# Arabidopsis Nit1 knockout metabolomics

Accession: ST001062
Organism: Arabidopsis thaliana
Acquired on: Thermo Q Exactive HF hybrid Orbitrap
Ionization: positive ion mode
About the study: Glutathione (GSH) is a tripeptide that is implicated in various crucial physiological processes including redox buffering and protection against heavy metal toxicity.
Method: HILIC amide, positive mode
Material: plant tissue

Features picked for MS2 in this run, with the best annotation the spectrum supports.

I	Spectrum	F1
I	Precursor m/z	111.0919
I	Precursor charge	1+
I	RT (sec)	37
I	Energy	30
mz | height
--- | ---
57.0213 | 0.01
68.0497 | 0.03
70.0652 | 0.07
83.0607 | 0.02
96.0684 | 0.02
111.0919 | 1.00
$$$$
Ion formula C6H11N2+; adduct and structure open. Estimated probability 1.00.
Assigned peaks: m/z 111.0919 C6H11N2+ (precursor); m/z 83.0607 C4H7N2+ (C2H4 lost); m/z 70.0652 C4H8N+ (C2H3N lost); m/z 68.0497 C4H6N+ (C2H5N lost)

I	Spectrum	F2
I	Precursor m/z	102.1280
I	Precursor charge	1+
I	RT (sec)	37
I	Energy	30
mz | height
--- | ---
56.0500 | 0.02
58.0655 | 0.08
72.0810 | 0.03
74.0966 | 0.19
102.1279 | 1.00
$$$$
Likely formula C6H15N ([M+H]+, ion C6H16N+). Estimated probability 0.92.
Candidates for C6H15N [M+H]+, with the chance of each: Triethylamine, CCN(CC)CC, p=0.45; not listed, p=0.55
Assigned peaks: m/z 102.1279 C6H16N+ (precursor); m/z 74.0966 C4H12N+ (C2H4 lost); m/z 72.0810 C4H10N+ (C2H6 lost); m/z 58.0655 C3H8N+ (C3H8 lost)

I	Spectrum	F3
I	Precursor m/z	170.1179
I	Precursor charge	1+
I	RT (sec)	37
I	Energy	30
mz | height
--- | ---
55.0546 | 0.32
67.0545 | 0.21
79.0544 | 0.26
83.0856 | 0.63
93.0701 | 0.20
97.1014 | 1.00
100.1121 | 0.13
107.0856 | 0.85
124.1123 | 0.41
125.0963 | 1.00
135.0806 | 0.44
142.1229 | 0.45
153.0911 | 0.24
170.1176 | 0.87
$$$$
Ion formula C9H16NO2+; adduct and structure open. Estimated probability 1.00.
Assigned peaks: m/z 170.1176 C9H16NO2+ (precursor); m/z 153.0911 C9H13O2+ (NH3 lost); m/z 142.1229 C8H16NO+ (CO lost); m/z 135.0806 C9H11O+ (H2O + NH3 lost); m/z 125.0963 C8H13O+ (CH3NO lost); m/z 124.1123 C8H14N+ (CH2O2 lost); m/z 107.0856 C8H11+ (CH5NO2 lost); m/z 100.1121 C6H14N+ (C3H2O2 lost); m/z 97.1014 C7H13+ (C2H3NO2 lost); m/z 93.0701 C7H9+ (C2H7NO2 lost); m/z 83.0856 C6H11+ (C3H5NO2 lost); m/z 79.0544 C6H7+ (C3H9NO2 lost); m/z 67.0545 C5H7+ (C4H9NO2 lost); m/z 55.0546 C4H7+ (C5H9NO2 lost)

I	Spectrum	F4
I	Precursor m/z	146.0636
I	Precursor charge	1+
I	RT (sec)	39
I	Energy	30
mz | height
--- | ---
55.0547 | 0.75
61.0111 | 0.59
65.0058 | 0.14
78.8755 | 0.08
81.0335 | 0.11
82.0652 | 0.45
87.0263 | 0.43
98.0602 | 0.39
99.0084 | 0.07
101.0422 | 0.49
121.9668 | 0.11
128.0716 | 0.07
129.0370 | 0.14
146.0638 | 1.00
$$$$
Ion formula C6H12NOS+; adduct and structure open. Class: Sulfoxides. Estimated probability 1.00.
Assigned peaks: m/z 146.0638 C6H12NOS+ (precursor); m/z 129.0370 C6H9OS+ (NH3 lost); m/z 101.0422 C5H9S+ (CH3NO lost); m/z 98.0602 C5H8NO+ (CH4S lost); m/z 87.0263 C4H7S+ (C2H5NO lost); m/z 82.0652 C5H8N+ (CH4OS lost); m/z 81.0335 C5H5O+ (CH7NS lost); m/z 65.0058 CH5OS+ (C5H7N lost); m/z 61.0111 C2H5S+ (C4H7NO lost); m/z 55.0547 C4H7+ (C2H5NOS lost)

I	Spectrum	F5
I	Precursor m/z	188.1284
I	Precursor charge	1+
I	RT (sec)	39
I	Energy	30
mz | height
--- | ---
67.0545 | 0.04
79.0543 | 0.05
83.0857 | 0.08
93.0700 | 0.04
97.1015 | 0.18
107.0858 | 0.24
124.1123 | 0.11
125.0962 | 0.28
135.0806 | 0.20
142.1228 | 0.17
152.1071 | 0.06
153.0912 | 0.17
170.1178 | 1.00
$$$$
Likely formula C9H17NO3 ([M+H]+, ion C9H18NO3+). Estimated probability 0.98.
Candidates for C9H17NO3 [M+H]+, with the chance of each: 9-amino-9-oxononanoic acid, NC(=O)CCCCCCCC(=O)O, p=0.35; 8-amino-7-oxononanoic acid, CC(N)C(=O)CCCCCC(=O)O, p=0.07; 8-amino-2-methyl-8-oxooctanoic acid, CC(CCCCCC(N)=O)C(=O)O, p=0.05; not listed, p=0.53
Assigned peaks: m/z 170.1178 C9H16NO2+ (H2O lost); m/z 153.0912 C9H13O2+ (H2O + NH3 lost); m/z 152.1071 C9H14NO+ (2 H2O lost); m/z 142.1228 C8H16NO+ (CH2O2 lost); m/z 135.0806 C9H11O+ (2 H2O + NH3 lost); m/z 125.0962 C8H13O+ (CH5NO2 lost); m/z 124.1123 C8H14N+ (CH2O2 + H2O lost); m/z 107.0858 C8H11+ (CH7NO3 lost); m/z 97.1015 C7H13+ (C2H5NO3 lost); m/z 83.0857 C6H11+ (C3H7NO3 lost); m/z 79.0543 C6H7+ (C3H11NO3 lost)

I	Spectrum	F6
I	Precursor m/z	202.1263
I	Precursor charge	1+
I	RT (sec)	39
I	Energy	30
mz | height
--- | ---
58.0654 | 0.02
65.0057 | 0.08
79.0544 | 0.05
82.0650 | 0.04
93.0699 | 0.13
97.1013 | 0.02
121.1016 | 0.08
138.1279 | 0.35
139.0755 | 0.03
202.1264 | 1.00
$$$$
[M+H]+ of C10H19NOS: 9-methanesulfinylnonanenitrile, C[S+]([O-])CCCCCCCCC#N, or an isomer much like it. Estimated probability 0.90.
Candidates for C10H19NOS [M+H]+, with the chance of each: 9-methanesulfinylnonanenitrile, C[S+]([O-])CCCCCCCCC#N, p=0.46; not listed, p=0.54
Assigned peaks: m/z 202.1264 C10H20NOS+ (precursor); m/z 138.1279 C9H16N+ (CH4OS lost); m/z 121.1016 C9H13+ (CH7NOS lost); m/z 97.1013 C7H13+ (C3H7NOS lost); m/z 93.0699 C7H9+ (C3H11NOS lost); m/z 82.0650 C5H8N+ (C5H12OS lost); m/z 79.0544 C6H7+ (C4H13NOS lost); m/z 65.0057 CH5OS+ (C9H15N lost); m/z 58.0654 C3H8N+ (C7H12OS lost)

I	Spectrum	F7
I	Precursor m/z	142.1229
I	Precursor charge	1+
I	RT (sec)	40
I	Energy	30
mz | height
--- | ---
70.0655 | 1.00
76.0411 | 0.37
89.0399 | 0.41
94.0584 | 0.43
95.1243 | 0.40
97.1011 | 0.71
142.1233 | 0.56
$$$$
Ion formula C8H16NO+; adduct and structure open. Estimated probability 0.98.
Candidates for C8H17NO2 [M+H-H2O]+, with the chance of each: 2-aminooctanoic acid, CCCCCCC(N)C(=O)O, p=0.12; not listed, p=0.88
Assigned peaks: m/z 142.1233 C8H16NO+ (precursor); m/z 97.1011 C7H13+ (CH3NO lost); m/z 70.0655 C4H8N+ (C4H8O lost)

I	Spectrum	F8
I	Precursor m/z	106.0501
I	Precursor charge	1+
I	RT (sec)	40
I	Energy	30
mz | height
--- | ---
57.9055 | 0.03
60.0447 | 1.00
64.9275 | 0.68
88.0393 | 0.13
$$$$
Likely formula C3H7NO3 ([M+H]+, ion C3H8NO3+). Class: Carboxylic acids and derivatives. Estimated probability 0.97.
Candidates for C3H7NO3 [M+H]+, with the chance of each: SERINE, NC(CO)C(=O)O, p=0.41; not listed, p=0.59
Assigned peaks: m/z 88.0393 C3H6NO2+ (H2O lost); m/z 60.0447 C2H6NO+ (CH2O2 lost)

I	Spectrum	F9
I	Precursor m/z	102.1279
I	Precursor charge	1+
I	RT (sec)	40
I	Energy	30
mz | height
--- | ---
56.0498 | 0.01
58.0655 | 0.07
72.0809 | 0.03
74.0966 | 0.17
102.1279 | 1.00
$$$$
Likely formula C6H15N ([M+H]+, ion C6H16N+). Estimated probability 0.92.
Candidates for C6H15N [M+H]+, with the chance of each: Triethylamine, CCN(CC)CC, p=0.45; not listed, p=0.55
Assigned peaks: m/z 102.1279 C6H16N+ (precursor); m/z 74.0966 C4H12N+ (C2H4 lost); m/z 72.0809 C4H10N+ (C2H6 lost); m/z 58.0655 C3H8N+ (C3H8 lost)

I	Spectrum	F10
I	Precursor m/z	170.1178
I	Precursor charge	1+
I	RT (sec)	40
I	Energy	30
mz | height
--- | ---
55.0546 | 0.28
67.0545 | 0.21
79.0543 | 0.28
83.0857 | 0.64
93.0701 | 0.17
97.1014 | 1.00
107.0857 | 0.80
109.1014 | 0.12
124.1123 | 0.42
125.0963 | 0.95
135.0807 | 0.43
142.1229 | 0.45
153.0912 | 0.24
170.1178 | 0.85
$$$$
Ion formula C9H16NO2+; adduct and structure open. Estimated probability 1.00.
Assigned peaks: m/z 170.1178 C9H16NO2+ (precursor); m/z 153.0912 C9H13O2+ (NH3 lost); m/z 142.1229 C8H16NO+ (CO lost); m/z 135.0807 C9H11O+ (H2O + NH3 lost); m/z 125.0963 C8H13O+ (CH3NO lost); m/z 124.1123 C8H14N+ (CH2O2 lost); m/z 109.1014 C8H13+ (CH3NO2 lost); m/z 107.0857 C8H11+ (CH5NO2 lost); m/z 97.1014 C7H13+ (C2H3NO2 lost); m/z 93.0701 C7H9+ (C2H7NO2 lost); m/z 83.0857 C6H11+ (C3H5NO2 lost); m/z 79.0543 C6H7+ (C3H9NO2 lost); m/z 67.0545 C5H7+ (C4H9NO2 lost); m/z 55.0546 C4H7+ (C5H9NO2 lost)

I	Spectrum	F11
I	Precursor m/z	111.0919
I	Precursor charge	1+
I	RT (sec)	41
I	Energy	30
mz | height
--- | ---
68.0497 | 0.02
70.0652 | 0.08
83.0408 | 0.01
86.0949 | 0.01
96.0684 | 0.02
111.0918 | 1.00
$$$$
Ion formula C6H11N2+; adduct and structure open. Estimated probability 1.00.
Assigned peaks: m/z 111.0918 C6H11N2+ (precursor); m/z 70.0652 C4H8N+ (C2H3N lost); m/z 68.0497 C4H6N+ (C2H5N lost)

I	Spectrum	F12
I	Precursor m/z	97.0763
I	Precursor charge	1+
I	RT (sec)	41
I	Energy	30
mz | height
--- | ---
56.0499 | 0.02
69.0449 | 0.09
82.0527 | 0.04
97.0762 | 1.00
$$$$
Ion formula C5H9N2+; adduct and structure open. Estimated probability 1.00.
Candidates, with the chance of each: 2-ethyl-1H-imidazole, CCc1ncc[nH]1 as [M+H]+, p=0.25; 1,3-dimethylimidazolium, Cn1cc[n+](C)c1 as [M]+, p=0.06; not listed, p=0.69
Assigned peaks: m/z 97.0762 C5H9N2+ (precursor); m/z 69.0449 C3H5N2+ (C2H4 lost); m/z 56.0499 C3H6N+ (C2H3N lost)

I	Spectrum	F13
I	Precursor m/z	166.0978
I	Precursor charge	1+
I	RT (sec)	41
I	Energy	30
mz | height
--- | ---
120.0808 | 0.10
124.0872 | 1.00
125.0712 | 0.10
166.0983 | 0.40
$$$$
Likely formula C8H11N3O ([M+H]+, ion C8H12N3O+). Estimated probability 0.86.
Assigned peaks: m/z 166.0983 C8H12N3O+ (precursor); m/z 125.0712 C6H9N2O+ (C2H3N lost); m/z 124.0872 C6H10N3+ (C2H2O lost)

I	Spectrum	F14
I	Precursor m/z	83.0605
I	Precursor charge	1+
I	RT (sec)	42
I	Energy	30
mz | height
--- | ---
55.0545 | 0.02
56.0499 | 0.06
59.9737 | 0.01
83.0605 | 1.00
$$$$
Likely formula C4H6N2 ([M+H]+, ion C4H7N2+). Estimated probability 0.95.
Candidates for C4H6N2 [M+H]+, with the chance of each: Fomepizole, Cc1cn[nH]c1, p=0.34; 1-Methylimidazole, Cn1ccnc1, p=0.05; 2-Methylimidazole, Cc1ncc[nH]1, p=0.05; not listed, p=0.56
Assigned peaks: m/z 83.0605 C4H7N2+ (precursor); m/z 56.0499 C3H6N+ (HCN lost)

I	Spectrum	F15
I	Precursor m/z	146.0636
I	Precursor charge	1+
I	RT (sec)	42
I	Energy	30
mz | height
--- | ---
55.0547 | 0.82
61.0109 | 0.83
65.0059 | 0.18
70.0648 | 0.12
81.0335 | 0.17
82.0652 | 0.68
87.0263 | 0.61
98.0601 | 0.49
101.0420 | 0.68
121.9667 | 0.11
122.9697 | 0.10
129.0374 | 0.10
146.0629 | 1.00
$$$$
Ion formula C6H12NOS+; adduct and structure open. Estimated probability 1.00.
Assigned peaks: m/z 146.0629 C6H12NOS+ (precursor); m/z 129.0374 C6H9OS+ (NH3 lost); m/z 101.0420 C5H9S+ (CH3NO lost); m/z 98.0601 C5H8NO+ (CH4S lost); m/z 87.0263 C4H7S+ (C2H5NO lost); m/z 82.0652 C5H8N+ (CH4OS lost); m/z 81.0335 C5H5O+ (CH7NS lost); m/z 70.0648 C4H8N+ (C2H4OS lost); m/z 65.0059 CH5OS+ (C5H7N lost); m/z 61.0109 C2H5S+ (C4H7NO lost); m/z 55.0547 C4H7+ (C2H5NOS lost)

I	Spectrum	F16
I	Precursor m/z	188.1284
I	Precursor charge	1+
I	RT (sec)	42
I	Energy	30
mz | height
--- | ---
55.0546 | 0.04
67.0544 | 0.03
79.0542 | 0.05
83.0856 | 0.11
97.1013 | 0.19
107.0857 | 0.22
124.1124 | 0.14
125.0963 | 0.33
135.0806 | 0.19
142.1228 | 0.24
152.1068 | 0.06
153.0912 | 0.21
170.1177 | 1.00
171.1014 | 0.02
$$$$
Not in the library, but it fragments like Azelaic acid (O=C(O)CCCCCCCC(=O)O) offset by -0.9840 = +HN -O. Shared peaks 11, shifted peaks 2. That gives C9H17NO3 ([M+H]+). Likely change: O replaced by NH (such as acid to amide). The link is tentative.
Assigned peaks: m/z 171.1014 C9H15O3+ (NH3 lost); m/z 170.1177 C9H16NO2+ (H2O lost); m/z 153.0912 C9H13O2+ (H2O + NH3 lost); m/z 152.1068 C9H14NO+ (2 H2O lost); m/z 142.1228 C8H16NO+ (CH2O2 lost); m/z 135.0806 C9H11O+ (2 H2O + NH3 lost); m/z 125.0963 C8H13O+ (CH5NO2 lost); m/z 124.1124 C8H14N+ (CH2O2 + H2O lost); m/z 107.0857 C8H11+ (CH7NO3 lost); m/z 97.1013 C7H13+ (C2H5NO3 lost); m/z 83.0856 C6H11+ (C3H7NO3 lost); m/z 79.0542 C6H7+ (C3H11NO3 lost); m/z 67.0544 C5H7+ (C4H11NO3 lost); m/z 55.0546 C4H7+ (C5H11NO3 lost)

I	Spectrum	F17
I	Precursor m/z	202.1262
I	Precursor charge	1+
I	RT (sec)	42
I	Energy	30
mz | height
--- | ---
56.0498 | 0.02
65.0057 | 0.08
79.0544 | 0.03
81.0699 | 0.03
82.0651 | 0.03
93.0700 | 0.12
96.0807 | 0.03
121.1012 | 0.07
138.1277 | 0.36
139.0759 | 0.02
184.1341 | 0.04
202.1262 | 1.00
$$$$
[M+H]+ of C10H19NOS. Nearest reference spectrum 9-methanesulfinylnonanenitrile, CS(=O)CCCCCCCCC#N; the fit is partial, so an isomer is as likely.
Assigned peaks: m/z 202.1262 C10H20NOS+ (precursor); m/z 138.1277 C9H16N+ (CH4OS lost); m/z 121.1012 C9H13+ (CH7NOS lost); m/z 96.0807 C6H10N+ (C4H10OS lost); m/z 93.0700 C7H9+ (C3H11NOS lost); m/z 82.0651 C5H8N+ (C5H12OS lost); m/z 81.0699 C6H9+ (C4H11NOS lost); m/z 79.0544 C6H7+ (C4H13NOS lost)

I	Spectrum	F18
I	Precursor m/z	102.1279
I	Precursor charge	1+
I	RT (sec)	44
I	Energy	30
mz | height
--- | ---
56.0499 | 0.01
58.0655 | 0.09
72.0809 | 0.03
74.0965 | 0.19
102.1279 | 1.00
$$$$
Likely formula C6H15N ([M+H]+, ion C6H16N+). Class: Organonitrogen compounds. Estimated probability 0.92.
Candidates for C6H15N [M+H]+, with the chance of each: Triethylamine, CCN(CC)CC, p=0.45; not listed, p=0.55
Assigned peaks: m/z 102.1279 C6H16N+ (precursor); m/z 74.0965 C4H12N+ (C2H4 lost); m/z 72.0809 C4H10N+ (C2H6 lost); m/z 58.0655 C3H8N+ (C3H8 lost)

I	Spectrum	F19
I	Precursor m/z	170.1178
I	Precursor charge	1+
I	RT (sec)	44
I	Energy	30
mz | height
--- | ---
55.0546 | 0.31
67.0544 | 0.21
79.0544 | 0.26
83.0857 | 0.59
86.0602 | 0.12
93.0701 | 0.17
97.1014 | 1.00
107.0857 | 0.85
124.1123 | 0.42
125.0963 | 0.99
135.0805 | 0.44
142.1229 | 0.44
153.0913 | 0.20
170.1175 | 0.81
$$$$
Ion formula C9H16NO2+; adduct and structure open. Estimated probability 1.00.
Assigned peaks: m/z 170.1175 C9H16NO2+ (precursor); m/z 153.0913 C9H13O2+ (NH3 lost); m/z 142.1229 C8H16NO+ (CO lost); m/z 135.0805 C9H11O+ (H2O + NH3 lost); m/z 125.0963 C8H13O+ (CH3NO lost); m/z 124.1123 C8H14N+ (CH2O2 lost); m/z 107.0857 C8H11+ (CH5NO2 lost); m/z 97.1014 C7H13+ (C2H3NO2 lost); m/z 93.0701 C7H9+ (C2H7NO2 lost); m/z 86.0602 C4H8NO+ (C5H8O lost); m/z 83.0857 C6H11+ (C3H5NO2 lost); m/z 79.0544 C6H7+ (C3H9NO2 lost); m/z 67.0544 C5H7+ (C4H9NO2 lost); m/z 55.0546 C4H7+ (C5H9NO2 lost)

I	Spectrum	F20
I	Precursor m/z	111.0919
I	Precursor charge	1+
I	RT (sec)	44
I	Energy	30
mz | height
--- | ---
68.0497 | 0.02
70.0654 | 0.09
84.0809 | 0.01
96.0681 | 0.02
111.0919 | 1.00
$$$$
Ion formula C6H11N2+; adduct and structure open. Estimated probability 1.00.
Assigned peaks: m/z 111.0919 C6H11N2+ (precursor); m/z 84.0809 C5H10N+ (HCN lost); m/z 70.0654 C4H8N+ (C2H3N lost); m/z 68.0497 C4H6N+ (C2H5N lost)

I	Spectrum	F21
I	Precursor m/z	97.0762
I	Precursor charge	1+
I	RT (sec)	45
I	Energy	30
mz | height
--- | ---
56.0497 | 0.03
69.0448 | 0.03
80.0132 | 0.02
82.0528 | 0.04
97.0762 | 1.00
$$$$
Ion formula C5H9N2+; adduct and structure open. Estimated probability 1.00.
Assigned peaks: m/z 97.0762 C5H9N2+ (precursor); m/z 69.0448 C3H5N2+ (C2H4 lost); m/z 56.0497 C3H6N+ (C2H3N lost)

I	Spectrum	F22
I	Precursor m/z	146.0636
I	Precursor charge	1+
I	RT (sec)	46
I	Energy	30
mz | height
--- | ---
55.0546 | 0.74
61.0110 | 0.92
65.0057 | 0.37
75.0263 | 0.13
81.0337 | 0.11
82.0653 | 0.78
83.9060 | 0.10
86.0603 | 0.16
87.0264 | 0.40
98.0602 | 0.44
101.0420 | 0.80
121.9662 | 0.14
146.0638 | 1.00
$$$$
Ion formula C6H12NOS+; adduct and structure open. Class: Sulfoxides. Estimated probability 1.00.
Assigned peaks: m/z 146.0638 C6H12NOS+ (precursor); m/z 101.0420 C5H9S+ (CH3NO lost); m/z 98.0602 C5H8NO+ (CH4S lost); m/z 87.0264 C4H7S+ (C2H5NO lost); m/z 86.0603 C4H8NO+ (C2H4S lost); m/z 82.0653 C5H8N+ (CH4OS lost); m/z 81.0337 C5H5O+ (CH7NS lost); m/z 75.0263 C3H7S+ (C3H5NO lost); m/z 65.0057 CH5OS+ (C5H7N lost); m/z 61.0110 C2H5S+ (C4H7NO lost); m/z 55.0546 C4H7+ (C2H5NOS lost)

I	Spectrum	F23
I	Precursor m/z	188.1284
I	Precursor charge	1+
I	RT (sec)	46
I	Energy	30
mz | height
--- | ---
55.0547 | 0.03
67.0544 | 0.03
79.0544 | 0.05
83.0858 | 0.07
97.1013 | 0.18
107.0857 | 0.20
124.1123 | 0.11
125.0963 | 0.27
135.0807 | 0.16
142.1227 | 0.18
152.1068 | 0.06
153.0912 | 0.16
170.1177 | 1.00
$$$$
Likely formula C9H17NO3 ([M+H]+, ion C9H18NO3+). Class: Fatty Acyls. Estimated probability 0.98.
Candidates for C9H17NO3 [M+H]+, with the chance of each: 9-amino-9-oxononanoic acid, NC(=O)CCCCCCCC(=O)O, p=0.35; 8-amino-7-oxononanoic acid, CC(N)C(=O)CCCCCC(=O)O, p=0.07; 8-amino-2-methyl-8-oxooctanoic acid, CC(CCCCCC(N)=O)C(=O)O, p=0.05; not listed, p=0.53
Assigned peaks: m/z 170.1177 C9H16NO2+ (H2O lost); m/z 153.0912 C9H13O2+ (H2O + NH3 lost); m/z 152.1068 C9H14NO+ (2 H2O lost); m/z 142.1227 C8H16NO+ (CH2O2 lost); m/z 135.0807 C9H11O+ (2 H2O + NH3 lost); m/z 125.0963 C8H13O+ (CH5NO2 lost); m/z 124.1123 C8H14N+ (CH2O2 + H2O lost); m/z 107.0857 C8H11+ (CH7NO3 lost); m/z 97.1013 C7H13+ (C2H5NO3 lost); m/z 83.0858 C6H11+ (C3H7NO3 lost); m/z 79.0544 C6H7+ (C3H11NO3 lost)

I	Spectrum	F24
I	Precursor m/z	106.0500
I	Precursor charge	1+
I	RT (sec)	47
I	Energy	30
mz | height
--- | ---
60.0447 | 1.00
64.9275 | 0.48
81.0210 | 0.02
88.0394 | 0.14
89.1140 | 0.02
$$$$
Likely formula C3H7NO3 ([M+H]+, ion C3H8NO3+). Estimated probability 0.98.
Candidates for C3H7NO3 [M+H]+, with the chance of each: SERINE, NC(CO)C(=O)O, p=0.41; not listed, p=0.59
Assigned peaks: m/z 88.0394 C3H6NO2+ (H2O lost); m/z 60.0447 C2H6NO+ (CH2O2 lost)

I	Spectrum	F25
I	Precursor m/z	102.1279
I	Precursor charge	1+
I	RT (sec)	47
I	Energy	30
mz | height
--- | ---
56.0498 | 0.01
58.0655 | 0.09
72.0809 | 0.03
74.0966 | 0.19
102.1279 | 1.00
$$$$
Likely formula C6H15N ([M+H]+, ion C6H16N+). Estimated probability 0.92.
Candidates for C6H15N [M+H]+, with the chance of each: Triethylamine, CCN(CC)CC, p=0.45; not listed, p=0.55
Assigned peaks: m/z 102.1279 C6H16N+ (precursor); m/z 74.0966 C4H12N+ (C2H4 lost); m/z 72.0809 C4H10N+ (C2H6 lost); m/z 58.0655 C3H8N+ (C3H8 lost)

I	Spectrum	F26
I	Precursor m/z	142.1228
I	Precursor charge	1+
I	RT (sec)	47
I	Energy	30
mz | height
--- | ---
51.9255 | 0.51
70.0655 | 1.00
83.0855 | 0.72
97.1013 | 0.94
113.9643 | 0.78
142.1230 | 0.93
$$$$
Ion formula C8H16NO+; adduct and structure open. Estimated probability 0.96.
Candidates for C8H15NO [M+H]+, with the chance of each: 2,2,3,3-tetramethylcyclopropane-1-carboxamide, CC1(C)C(C(N)=O)C1(C)C, p=0.10; 3,4,4-trimethylpent-2-enamide, CC(=CC(N)=O)C(C)(C)C, p=0.04; not listed, p=0.86
Assigned peaks: m/z 142.1230 C8H16NO+ (precursor); m/z 97.1013 C7H13+ (CH3NO lost); m/z 83.0855 C6H11+ (C2H5NO lost); m/z 70.0655 C4H8N+ (C4H8O lost)

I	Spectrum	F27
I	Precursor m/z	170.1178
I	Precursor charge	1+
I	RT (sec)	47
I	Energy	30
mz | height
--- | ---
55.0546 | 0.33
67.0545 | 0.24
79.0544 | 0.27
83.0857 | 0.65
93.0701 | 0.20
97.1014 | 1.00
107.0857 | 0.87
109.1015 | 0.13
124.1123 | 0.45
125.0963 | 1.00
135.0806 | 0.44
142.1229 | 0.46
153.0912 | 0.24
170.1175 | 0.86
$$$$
Ion formula C9H16NO2+; adduct and structure open. Estimated probability 1.00.
Assigned peaks: m/z 170.1175 C9H16NO2+ (precursor); m/z 153.0912 C9H13O2+ (NH3 lost); m/z 142.1229 C8H16NO+ (CO lost); m/z 135.0806 C9H11O+ (H2O + NH3 lost); m/z 125.0963 C8H13O+ (CH3NO lost); m/z 124.1123 C8H14N+ (CH2O2 lost); m/z 109.1015 C8H13+ (CH3NO2 lost); m/z 107.0857 C8H11+ (CH5NO2 lost); m/z 97.1014 C7H13+ (C2H3NO2 lost); m/z 93.0701 C7H9+ (C2H7NO2 lost); m/z 83.0857 C6H11+ (C3H5NO2 lost); m/z 79.0544 C6H7+ (C3H9NO2 lost); m/z 67.0545 C5H7+ (C4H9NO2 lost); m/z 55.0546 C4H7+ (C5H9NO2 lost)

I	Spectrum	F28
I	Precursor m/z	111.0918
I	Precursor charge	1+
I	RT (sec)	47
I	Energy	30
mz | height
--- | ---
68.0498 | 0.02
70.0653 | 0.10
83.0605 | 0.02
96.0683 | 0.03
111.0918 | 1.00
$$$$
Ion formula C6H11N2+; adduct and structure open. Estimated probability 0.99.
Assigned peaks: m/z 111.0918 C6H11N2+ (precursor); m/z 83.0605 C4H7N2+ (C2H4 lost); m/z 70.0653 C4H8N+ (C2H3N lost); m/z 68.0498 C4H6N+ (C2H5N lost)

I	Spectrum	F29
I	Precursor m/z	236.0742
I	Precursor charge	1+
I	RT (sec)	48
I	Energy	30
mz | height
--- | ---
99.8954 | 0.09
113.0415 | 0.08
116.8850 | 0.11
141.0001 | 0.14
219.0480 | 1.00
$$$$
Ion formula C12H14NO2S+; adduct and structure open. Estimated probability 0.98.
Assigned peaks: m/z 219.0480 C12H11O2S+ (NH3 lost); m/z 141.0001 C6H5O2S+ (C6H9N lost); m/z 113.0415 C6H9S+ (C6H5NO2 lost)

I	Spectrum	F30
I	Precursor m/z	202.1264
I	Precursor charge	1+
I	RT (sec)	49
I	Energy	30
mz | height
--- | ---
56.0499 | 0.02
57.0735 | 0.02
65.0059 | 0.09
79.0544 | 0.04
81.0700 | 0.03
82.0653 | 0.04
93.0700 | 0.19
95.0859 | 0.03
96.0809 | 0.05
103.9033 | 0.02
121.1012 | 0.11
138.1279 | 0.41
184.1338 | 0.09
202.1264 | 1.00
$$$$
[M+H]+ of C10H19NOS: 9-methanesulfinylnonanenitrile, C[S+]([O-])CCCCCCCCC#N, or an isomer much like it. Class: Sulfoxides. Estimated probability 0.91.
Candidates for C10H19NOS [M+H]+, with the chance of each: 9-methanesulfinylnonanenitrile, C[S+]([O-])CCCCCCCCC#N, p=0.46; not listed, p=0.54
Assigned peaks: m/z 202.1264 C10H20NOS+ (precursor); m/z 138.1279 C9H16N+ (CH4OS lost); m/z 121.1012 C9H13+ (CH7NOS lost); m/z 96.0809 C6H10N+ (C4H10OS lost); m/z 95.0859 C7H11+ (C3H9NOS lost); m/z 93.0700 C7H9+ (C3H11NOS lost); m/z 82.0653 C5H8N+ (C5H12OS lost); m/z 81.0700 C6H9+ (C4H11NOS lost); m/z 79.0544 C6H7+ (C4H13NOS lost); m/z 65.0059 CH5OS+ (C9H15N lost); m/z 56.0499 C3H6N+ (C7H14OS lost)
